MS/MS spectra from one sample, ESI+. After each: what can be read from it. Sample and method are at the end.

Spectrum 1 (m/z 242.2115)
intense: 242.2117 [C14H28NO2+ precursor]
moderate: 81.0701 [C6H9+]	95.0856 [C7H11+]	109.1013 [C8H13+]	175.1484 [C13H19+]	210.1855 [C13H24NO+]
faint: 79.0545 [C6H7+]	83.0858 [C6H11+]	85.0652 [C5H9O+]	86.0600 [C4H8NO+]	91.0544 [C7H7+]	93.0700 [C7H9+]	97.0649 [C6H9O+]	97.1013 [C7H13+]	99.0805	100.0757 [C5H10NO+]	105.0699 [C8H9+]	107.0856 [C8H11+]	111.0806 [C7H11O+]	114.0915 [C6H12NO+]	119.0857 [C9H11+]	121.1013 [C9H13+]	123.0807 [C8H11O+]	123.1168 [C9H15+]	125.0961	128.1075	133.1013 [C10H13+]	134.0965	135.1170	137.0962	147.1170 [C11H15+]	149.1327 [C11H17+]	151.1488	192.1750 [C13H22N+]	193.1588 [C13H21O+]	225.1853 [C14H25O2+]
-> Ion formula C14H28NO2+; adduct and structure open. Estimated probability 1.00. Eluted at 9.3 min.

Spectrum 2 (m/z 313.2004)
intense: 101.0599 [C5H9O2+]	111.0442 [C6H7O2+]	129.0547 [C6H9O3+]
moderate: 83.0494 [C5H7O+]	83.0858 [C6H11+]	147.0653 [C6H11O4+]	149.1325 [C11H17+]	167.1436 [C11H19O+]
faint: 81.0702 [C6H9+]	93.0701 [C7H9+]	95.0859 [C7H11+]	97.0654 [C6H9O+]	107.0859 [C8H11+]	109.1014 [C8H13+]	111.0807 [C7H11O+]	121.1010 [C9H13+]	185.1538 [C11H21O2+]	260.2125
-> Ion formula C17H29O5+; adduct and structure open. Estimated probability 0.99. Eluted at 9.2 min.

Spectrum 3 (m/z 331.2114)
intense: 101.0599 [C5H9O2+]	111.0442 [C6H7O2+]	129.0547 [C6H9O3+]	149.1329 [C11H17+]	167.1432 [C11H19O+]	185.1543 [C11H21O2+]
moderate: 83.0495 [C5H7O+]	83.0858 [C6H11+]	147.0653 [C6H11O4+]	295.1893
faint: 81.0702 [C6H9+]	93.0702 [C7H9+]	95.0855 [C7H11+]	98.9845	107.0857 [C8H11+]	109.1015 [C8H13+]	121.1013	223.0556	226.2250	313.2008 [C17H29O5+]
-> Ion C17H31O6+, likely [M+H]+ of C17H30O6; structure open. Estimated probability 0.97. Eluted at 9.2 min.
Ranked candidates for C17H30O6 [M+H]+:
- O=C(O)CCCCCCCCCCOC(=O)CCCCC(=O)O (in silico) (0.08)
- CCCCCCCCC(CC(=O)O)OC(=O)CCCCC(=O)O (in silico) (0.03)
- none of these (0.89)

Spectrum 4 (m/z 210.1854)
intense: 210.1855 [C13H24NO+ precursor]
moderate: 81.0701 [C6H9+]	95.0857 [C7H11+]
faint: 79.0544 [C6H7+]	83.0857 [C6H11+]	84.0810 [C5H10N+]	84.9600	85.0650 [C5H9O+]	86.9560	86.9641	91.0545 [C7H7+]	93.0699 [C7H9+]	97.0644 [C6H9O+]	97.1015 [C7H13+]	104.9656	105.0700 [C8H9+]	107.0857 [C8H11+]	109.1013 [C8H13+]	111.0805 [C7H11O+]	112.1115 [C7H14N+]	119.0854	121.1013 [C9H13+]	133.1010 [C10H13+]	151.0390	163.1358	163.1476 [C12H19+]	168.0769	175.1480 [C13H19+]	181.8734	182.1905 [C12H24N+]	192.1021	192.1751 [C13H22N+]	193.1561
-> Ion formula C13H24NO+; adduct and structure open. Estimated probability 1.00. Eluted at 9.1 min.

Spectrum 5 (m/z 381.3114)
intense: 210.1857 [C13H24NO+]	328.2643 [C22H34NO+]	329.2477	346.2751 [C22H36NO2+]	381.3112 [C22H41N2O3+ precursor]
moderate: 81.0703 [C6H9+]	95.0858 [C7H11+]	107.0858 [C8H11+]	109.1014 [C8H13+]	121.1012 [C9H13+]	135.1169 [C10H15+]	147.1169 [C11H15+]	227.2122 [C13H27N2O+]	311.2351	347.2580	364.2846 [C22H38NO3+]
faint: 85.8704	91.8851	93.0705 [C7H9+]	105.0702 [C8H9+]	135.0805 [C9H11O+]	157.1010 [C12H13+]	159.1171 [C12H15+]	312.3346
-> Level 4: C22H40N2O3 | [M+H]+. Eluted at 9.2 min.

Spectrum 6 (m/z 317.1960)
intense: 101.0599 [C5H9O2+]	111.0443 [C6H7O2+]	129.0549 [C6H9O3+]	153.1277 [C10H17O+]
moderate: 83.0494 [C5H7O+]	97.0649 [C6H9O+]	135.1171 [C10H15+]	147.0654 [C6H11O4+]	171.1384 [C10H19O2+]	281.1748 [C16H25O4+]
faint: 79.0546	81.0704	83.0859	85.0652	93.0701 [C7H9+]	95.0856 [C7H11+]	107.0859 [C8H11+]	109.1015	111.0807	111.1172	161.0966	175.7973	256.2646	299.1847 [C16H27O5+]
-> Ion C16H29O6+, likely [M+H]+ of C16H28O6; structure open. Estimated probability 0.97. Eluted at 8.5 min.

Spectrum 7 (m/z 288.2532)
intense: 288.2535 [C16H34NO3+ precursor]
moderate: 88.0759 [C4H10NO+]	106.0865 [C4H12NO2+]	242.2483 [C15H32NO+]
faint: 76.0715	85.1017 [C6H13+]	90.9770	102.0556 [C4H8NO2+]	116.0710	120.0658 [C4H10NO3+]	124.0871	125.9794	156.1123	165.1140	242.2731	270.2424 [C16H32NO2+]
-> Ion C16H34NO3+, likely [M+H]+ of C16H33NO3; structure open. Estimated probability 0.96. Eluted at 8.7 min.
Ranked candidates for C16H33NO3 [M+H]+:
- 2-[dodecyl(2-hydroxyethyl)amino]acetic acid, CCCCCCCCCCCCN(CCO)CC(=O)O (0.12)
- none of these (0.88)

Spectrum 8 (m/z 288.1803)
intense: 225.1124 [C12H17O4+]
moderate: 107.0493 [C7H7O+]	109.0286 [C6H5O2+]	161.0963 [C11H13O+]	171.0806 [C12H11O+]	189.0911 [C12H13O2+]	207.1017 [C12H15O3+]	253.1434 [C14H21O4+]
faint: 83.0857	91.0542	93.0700	95.0856	97.0286	97.0651	105.0698	109.1009	111.0806 [C7H11O+]	113.0601	119.0858	133.0649	133.1010 [C10H13+]	143.0858	145.0652	153.0700	165.1139	179.1069 [C11H15O2+]
-> Ion C14H26NO5+, likely [M+NH4]+ of C14H22O5; structure open. Estimated probability 0.97. Eluted at 8.4 min.

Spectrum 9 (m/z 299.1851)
intense: 101.0600 [C5H9O2+]	111.0443 [C6H7O2+]	129.0549 [C6H9O3+]	153.1277 [C10H17O+]
moderate: 83.0495 [C5H7O+]	107.0858 [C8H11+]	135.1170 [C10H15+]	147.0656 [C6H11O4+]	171.1384 [C10H19O2+]
faint: 79.0545 [C6H7+]	81.0703 [C6H9+]	83.0858 [C6H11+]	93.0700 [C7H9+]	95.0858 [C7H11+]	97.0651 [C6H9O+]	109.1015 [C8H13+]	111.0808 [C7H11O+]	111.1169	281.1750 [C16H25O4+]	299.1855 [C16H27O5+ precursor]
-> Ion formula C16H27O5+; adduct and structure open. Estimated probability 1.00. Eluted at 8.6 min.

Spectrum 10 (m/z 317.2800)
intense: 256.2639 [C16H34NO+]	317.2802 [C17H37N2O3+ precursor]
moderate: 88.0394 [C3H6NO2+]	111.0443 [C6H7O2+]	230.2479 [C14H32NO+]
faint: 75.9880	88.0758 [C4H10NO+]	101.0600 [C5H9O2+]	102.0915	129.0549 [C6H9O3+]	135.1170	138.1369	147.0656	153.1278	171.1388	260.9846	300.1777
-> Ion formula C17H37N2O3+; adduct and structure open. Estimated probability 0.97. Eluted at 8.6 min.
Ranked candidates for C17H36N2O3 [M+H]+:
- CCCCCCCCCCCCN(CCO)CCOC(N)=O (in silico) (0.11)
- none of these (0.89)

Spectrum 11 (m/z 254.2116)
intense: 254.2117 [C15H28NO2+ precursor]
moderate: 81.0702 [C6H9+]	95.0857 [C7H11+]	109.1014 [C8H13+]	121.1013 [C9H13+]	135.1170 [C10H15+]	138.1279 [C9H16N+]	152.1436 [C10H18N+]	191.1796 [C14H23+]	208.2063 [C14H26N+]
faint: 79.0544 [C6H7+]	83.0858 [C6H11+]	85.1014 [C6H13+]	93.0700 [C7H9+]	96.0808	97.0650 [C6H9O+]	97.1013 [C7H13+]	100.0757 [C5H10NO+]	107.0857 [C8H11+]	110.0967 [C7H12N+]	111.0807 [C7H11O+]	111.1170 [C8H15+]	114.0918 [C6H12NO+]	119.0856	123.1170 [C9H15+]	124.1122 [C8H14N+]	125.0961 [C8H13O+]	145.1022	149.1326 [C11H17+]	166.1594 [C11H20N+]	201.1647 [C15H21+]	209.1905 [C14H25O+]	218.1908 [C15H24N+]	226.2168 [C14H28NO+]	236.2010 [C15H26NO+]	237.1849
-> Ion formula C15H28NO2+; adduct and structure open. Estimated probability 0.99. Eluted at 8.9 min.

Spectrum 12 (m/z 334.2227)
intense: 101.0600 [C5H9O2+]	111.0443 [C6H7O2+]	129.0549 [C6H9O3+]	147.0655 [C6H11O4+]	153.1277 [C10H17O+]	171.1383 [C10H19O2+]
moderate: 83.0495 [C5H7O+]	135.1171 [C10H15+]	281.1748 [C16H25O4+]	299.1853 [C16H27O5+]	317.1960 [C16H29O6+]
faint: 79.0546	81.0704 [C6H9+]	83.0858	86.0604	88.0760	93.0701 [C7H9+]	95.0858 [C7H11+]	97.0650 [C6H9O+]	107.0859 [C8H11+]	109.1013	111.0809	111.1171	115.0756	130.0865	189.1492	204.1602 [C10H22NO3+]	260.2217
-> Ion C16H32NO6+, likely [M+NH4]+ of C16H28O6; structure open. Estimated probability 0.99. Eluted at 8.6 min.
Ranked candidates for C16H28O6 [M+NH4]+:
- O=C(O)CCCCCCCCCOC(=O)CCCCC(=O)O (in silico) (0.17)
- none of these (0.83)

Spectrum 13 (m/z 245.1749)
intense: 163.1485 [C12H19+]	173.1328 [C13H17+]	181.1590 [C12H21O+]	245.1751 [C13H25O4+ precursor]
moderate: 81.0702 [C6H9+]	83.0858 [C6H11+]	93.0701 [C7H9+]	95.0857 [C7H11+]	97.0651 [C6H9O+]	97.1014 [C7H13+]	107.0857 [C8H11+]	109.1013 [C8H13+]	111.0806 [C7H11O+]	121.1013 [C9H13+]	125.0964 [C8H13O+]	227.1643 [C13H23O3+]
faint: 79.0546 [C6H7+]	83.0494 [C5H7O+]	85.0650 [C5H9O+]	85.1015 [C6H13+]	99.0806	111.1173	115.0757 [C6H11O2+]	123.1170 [C9H15+]	129.0912 [C7H13O2+]	131.0856 [C10H11+]	135.1169 [C10H15+]	137.1332	139.1121 [C9H15O+]	139.1488 [C10H19+]	145.1011	147.1171 [C11H15+]	149.1331 [C11H17+]	191.1432 [C13H19O+]	199.1693 [C12H23O2+]	209.1537 [C13H21O2+]
-> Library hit: Brassylic acid; C13H24O4; [M+H]+; O=C(O)CCCCCCCCCCCC(=O)O. The spectrum does not place double bonds or branches. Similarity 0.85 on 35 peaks. Eluted at 8.7 min.

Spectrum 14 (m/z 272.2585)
intense: 254.2481 [C16H32NO+]
moderate: 100.0759 [C5H10NO+]	254.2128	272.2586 [C16H34NO2+ precursor]
faint: 86.0603 [C4H8NO+]	95.0857	109.1012	118.0864	135.1167	191.1797	208.2062	212.2378
-> Ion C16H34NO2+, likely [M+H]+ of C16H33NO2; structure open. Estimated probability 0.79. Eluted at 8.9 min.
Ranked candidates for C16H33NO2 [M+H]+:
- CCCCCCCCCCCCN1CCOC(O)C1 (in silico) (0.11)
- none of these (0.89)

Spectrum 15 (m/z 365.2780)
intense: 307.2718 [C17H36N2NaO+]	365.2783 [C19H38N2NaO3+ precursor]
moderate: 126.0528 [C4H9NNaO2+]	240.2327 [C15H30NO+]	262.2144 [C15H29NNaO+]
faint: 321.2882
-> [M+Na]+ of C19H38N2O3: Lauramidopropyl betaine, CCCCCCCCCCCC(=O)NCCC[N+](C)(C)CC(=O)[O-], or an isomer much like it. Estimated probability 0.94. Eluted at 8.6 min.
Ranked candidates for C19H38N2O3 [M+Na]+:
- Lauramidopropyl betaine, CCCCCCCCCCCC(=O)NCCC[N+](C)(C)CC(=O)[O-] (0.94)
- none of these (0.06)

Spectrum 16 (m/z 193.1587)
intense: 175.1484 [C13H19+]	193.1589 [C13H21O+ precursor]
moderate: 81.0702 [C6H9+]	91.0543 [C7H7+]	93.0700 [C7H9+]	95.0857 [C7H11+]	105.0700 [C8H9+]	107.0857 [C8H11+]	109.1014 [C8H13+]	119.0857 [C9H11+]	133.1014 [C10H13+]	147.1171 [C11H15+]	149.1328 [C11H17+]
faint: 79.0545 [C6H7+]	83.0495 [C5H7O+]	83.0858 [C6H11+]	85.0649 [C5H9O+]	97.0648 [C6H9O+]	99.0805 [C6H11O+]	109.0650 [C7H9O+]	111.0805 [C7H11O+]	113.0965 [C7H13O+]	121.1012 [C9H13+]	123.0807 [C8H11O+]	123.1171 [C9H15+]	125.0961 [C8H13O+]	135.1171 [C10H15+]	137.0963 [C9H13O+]	152.0166
-> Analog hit: 12-Hydroxy lauric acid | O=C(O)CCCCCCCCCCCO | [M+H-2H2O]+ | delta +12.0000 | +C. Ion formula C13H21O+. The scaffold is a hypothesis. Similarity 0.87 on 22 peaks. Eluted at 9.4 min.

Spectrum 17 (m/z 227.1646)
intense: 81.0702 [C6H9+]	83.0858 [C6H11+]	90.9770	93.0701 [C7H9+]	95.0858 [C7H11+]	97.0650 [C6H9O+]	97.1014 [C7H13+]	107.0857 [C8H11+]	121.1013 [C9H13+]	163.1484 [C12H19+]
moderate: 79.0545 [C6H7+]	85.0651 [C5H9O+]	101.0601 [C5H9O2+]	109.1015 [C8H13+]	111.0806 [C7H11O+]	125.0963 [C8H13O+]	131.0856 [C10H11+]	135.1172 [C10H15+]	139.1119 [C9H15O+]	149.1328 [C11H17+]	173.1327 [C13H17+]	181.1595 [C12H21O+]
faint: 83.0495 [C5H7O+]	85.1013 [C6H13+]	91.0545 [C7H7+]	99.0805 [C6H11O+]	100.1122	105.0706 [C8H9+]	109.0653	119.0860 [C9H11+]	123.1168 [C9H15+]	145.1014 [C11H13+]	147.1169 [C11H15+]	163.1120	209.0721	209.1531 [C13H21O2+]
-> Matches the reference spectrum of Brassylic acid. Formula C13H24O4, ion [M+H-H2O]+, structure C(CCCCCCC(=O)O)CCCCC(=O)O. Branching and double-bond position are not determined by this spectrum. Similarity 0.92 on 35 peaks. Eluted at 8.7 min.

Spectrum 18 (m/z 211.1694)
intense: 81.0701 [C6H9+]	95.0856 [C7H11+]	109.1013 [C8H13+]	175.1483 [C13H19+]
moderate: 83.0858 [C6H11+]	91.0543 [C7H7+]	93.0701 [C7H9+]	97.0649 [C6H9O+]	97.1013 [C7H13+]	105.0700 [C8H9+]	107.0856 [C8H11+]	111.0806 [C7H11O+]	119.0857	133.1013 [C10H13+]	137.0962 [C9H13O+]	147.1169 [C11H15+]	149.1327 [C11H17+]	151.1483 [C11H19+]	193.1589 [C13H21O+]	211.1694 [C13H23O2+ precursor]
faint: 79.0544 [C6H7+]	83.0494 [C5H7O+]	85.0649 [C5H9O+]	99.0806 [C6H11O+]	109.0650 [C7H9O+]	111.1169 [C8H15+]	115.0753 [C6H11O2+]	121.1013 [C9H13+]	123.0806 [C8H11O+]	123.1168 [C9H15+]	125.0963 [C8H13O+]	129.0910 [C7H13O2+]	135.1168 [C10H15+]	141.0912 [C8H13O2+]	151.1123 [C10H15O+]	155.1068 [C9H15O2+]
-> Level 3: related to the [M+H-H2O]+ ion of 3-hydroxylauric acid, CCCCCCCCCC(O)CC(=O)O, with +C (+12.0000 Da). Ion formula C13H23O2+. The formula is firmer than the structure. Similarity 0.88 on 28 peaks. Eluted at 9.4 min.

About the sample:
MS platform: Q-Exactive
Study design: Non-targeted LC-MS/MS of dissolved organic matter extracts from seawater at a pier. Runs appear to cover different sample volumes or extraction amounts (100, 500, 1000, 1L1g) with five replicates each plus blanks.
Run type: blank
Method: Q-Exactive LC-MS/MS
Study: DOM Scripps Pier - 02162016
